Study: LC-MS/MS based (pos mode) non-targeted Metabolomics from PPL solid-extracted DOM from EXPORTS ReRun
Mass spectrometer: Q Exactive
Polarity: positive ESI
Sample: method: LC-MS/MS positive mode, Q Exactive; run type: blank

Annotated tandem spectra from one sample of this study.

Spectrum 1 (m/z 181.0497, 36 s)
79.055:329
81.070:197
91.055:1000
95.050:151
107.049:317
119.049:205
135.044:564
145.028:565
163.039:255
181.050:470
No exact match. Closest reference: Cantharidin, CC12C(=O)OC(=O)C1(C)C1CCC2O1 ([M+H]+ 197.0808), shifted by -16.0313 (-CH4). Likely C9H8O4, observed as [M+H]+. The formula is firmer than the structure.
Peak formulas, by exact mass: 181.050 C9H9O4+ (precursor); 163.039 C9H7O3+ (H2O lost); 135.044 C8H7O2+ (CH2O2 lost); 107.049 C7H7O+ (C2H2O3 lost); 95.050 C6H7O+ (C3H2O3 lost); 91.055 C7H7+ (C2H2O4 lost); 81.070 C6H9+ (C3O4 lost); 79.055 C6H7+ (C3H2O4 lost)

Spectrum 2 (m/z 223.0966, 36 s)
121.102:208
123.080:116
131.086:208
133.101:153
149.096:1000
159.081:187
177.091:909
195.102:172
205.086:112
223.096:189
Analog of Cantharidin (CC12C(=O)OC(=O)C1(C)C1CCC2O1); mass difference +26.0157, +C2H2. Formula C12H14O4, [M+H]+. Most simply C2H2 more (two carbons and a double bond), position undetermined. The scaffold is a hypothesis.
Peak formulas, by exact mass: 223.096 C12H15O4+ (precursor); 205.086 C12H13O3+ (H2O lost); 195.102 C11H15O3+ (CO lost); 177.091 C11H13O2+ (CH2O2 lost); 159.081 C11H11O+ (CH2O2 + H2O lost); 149.096 C10H13O+ (C2H2O3 lost); 133.101 C10H13+ (C2H2O4 lost); 131.086 C10H11+ (C2H4O4 lost); 123.080 C8H11O+ (C4H4O3 lost); 121.102 C9H13+ (C3H2O4 lost)

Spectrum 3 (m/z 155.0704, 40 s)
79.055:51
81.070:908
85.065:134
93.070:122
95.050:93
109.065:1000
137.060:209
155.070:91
Ion formula C8H11O3+; adduct and structure open. Estimated probability 0.99.
Peak formulas, by exact mass: 155.070 C8H11O3+ (precursor); 137.060 C8H9O2+ (H2O lost); 109.065 C7H9O+ (CH2O2 lost); 95.050 C6H7O+ (C2H4O2 lost); 93.070 C7H9+ (CH2O3 lost); 85.065 C5H9O+ (C3H2O2 lost); 81.070 C6H9+ (C2H2O3 lost); 79.055 C6H7+ (C2H4O3 lost)

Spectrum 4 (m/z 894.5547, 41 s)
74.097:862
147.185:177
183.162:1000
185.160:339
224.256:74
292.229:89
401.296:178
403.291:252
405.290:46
Unknown.

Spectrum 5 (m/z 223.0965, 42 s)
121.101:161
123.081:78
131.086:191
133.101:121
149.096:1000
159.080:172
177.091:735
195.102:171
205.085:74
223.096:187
Ion C12H15O4+, likely [M+H]+ of C12H14O4; structure open. Estimated probability 0.85.
Peak formulas, by exact mass: 223.096 C12H15O4+ (precursor); 195.102 C11H15O3+ (CO lost); 177.091 C11H13O2+ (CH2O2 lost); 159.080 C11H11O+ (CH2O2 + H2O lost); 149.096 C10H13O+ (C2H2O3 lost); 133.101 C10H13+ (C2H2O4 lost); 131.086 C10H11+ (C2H4O4 lost); 123.081 C8H11O+ (C4H4O3 lost); 121.101 C9H13+ (C3H2O4 lost)

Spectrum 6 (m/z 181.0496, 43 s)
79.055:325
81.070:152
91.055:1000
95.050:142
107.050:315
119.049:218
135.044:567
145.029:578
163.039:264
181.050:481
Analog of Cantharidin (CC12C(=O)OC(=O)C1(C)C1CCC2O1); mass difference -16.0313, -CH4. Formula C9H8O4, [M+H]+. The scaffold is a hypothesis.
Peak formulas, by exact mass: 181.050 C9H9O4+ (precursor); 163.039 C9H7O3+ (H2O lost); 135.044 C8H7O2+ (CH2O2 lost); 107.050 C7H7O+ (C2H2O3 lost); 95.050 C6H7O+ (C3H2O3 lost); 91.055 C7H7+ (C2H2O4 lost); 81.070 C6H9+ (C3O4 lost); 79.055 C6H7+ (C3H2O4 lost)

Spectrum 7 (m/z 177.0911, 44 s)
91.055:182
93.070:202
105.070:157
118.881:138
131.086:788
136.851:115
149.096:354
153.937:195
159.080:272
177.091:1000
Ion formula C11H13O2+; adduct and structure open. Estimated probability 1.00.
Peak formulas, by exact mass: 177.091 C11H13O2+ (precursor); 149.096 C10H13O+ (CO lost); 131.086 C10H11+ (CH2O2 lost); 105.070 C8H9+ (C3H4O2 lost); 93.070 C7H9+ (C4H4O2 lost); 91.055 C7H7+ (C4H6O2 lost)

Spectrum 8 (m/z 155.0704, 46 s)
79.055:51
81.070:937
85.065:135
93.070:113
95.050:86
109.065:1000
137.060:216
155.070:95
Ion C8H11O3+, likely [M+H]+ of C8H10O3; structure open. Estimated probability 0.75.
Peak formulas, by exact mass: 155.070 C8H11O3+ (precursor); 137.060 C8H9O2+ (H2O lost); 109.065 C7H9O+ (CH2O2 lost); 95.050 C6H7O+ (C2H4O2 lost); 93.070 C7H9+ (CH2O3 lost); 85.065 C5H9O+ (C3H2O2 lost); 81.070 C6H9+ (C2H2O3 lost); 79.055 C6H7+ (C2H4O3 lost)

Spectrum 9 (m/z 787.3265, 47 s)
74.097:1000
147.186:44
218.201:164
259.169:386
No confident match or formula.

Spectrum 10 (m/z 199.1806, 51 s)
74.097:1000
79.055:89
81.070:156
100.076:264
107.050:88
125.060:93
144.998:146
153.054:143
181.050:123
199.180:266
Ion C11H23N2O+, likely [M+H]+ of C11H22N2O; structure open. Estimated probability 0.98.
Candidates for C11H22N2O [M+H]+, with the chance of each: 3-cyclohexyl-1,1-diethylurea, CCN(CC)C(=O)NC1CCCCC1 (0.29); something else (0.71)
Peak formulas, by exact mass: 199.180 C11H23N2O+ (precursor); 107.050 C7H7O+ (C4H16N2 lost); 100.076 C5H10NO+ (C6H13N lost); 81.070 C6H9+ (C5H14N2O lost); 79.055 C6H7+ (C5H16N2O lost); 74.097 C4H12N+ (C7H11NO lost)

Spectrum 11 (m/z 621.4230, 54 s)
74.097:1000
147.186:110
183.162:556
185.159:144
No annotation.

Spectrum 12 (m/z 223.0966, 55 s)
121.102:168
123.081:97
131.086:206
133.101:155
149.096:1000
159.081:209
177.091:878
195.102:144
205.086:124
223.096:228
Ion C12H15O4+, likely [M+H]+ of C12H14O4; structure open. Estimated probability 0.85.
Peak formulas, by exact mass: 223.096 C12H15O4+ (precursor); 205.086 C12H13O3+ (H2O lost); 195.102 C11H15O3+ (CO lost); 177.091 C11H13O2+ (CH2O2 lost); 159.081 C11H11O+ (CH2O2 + H2O lost); 149.096 C10H13O+ (C2H2O3 lost); 133.101 C10H13+ (C2H2O4 lost); 131.086 C10H11+ (C2H4O4 lost); 123.081 C8H11O+ (C4H4O3 lost); 121.102 C9H13+ (C3H2O4 lost)
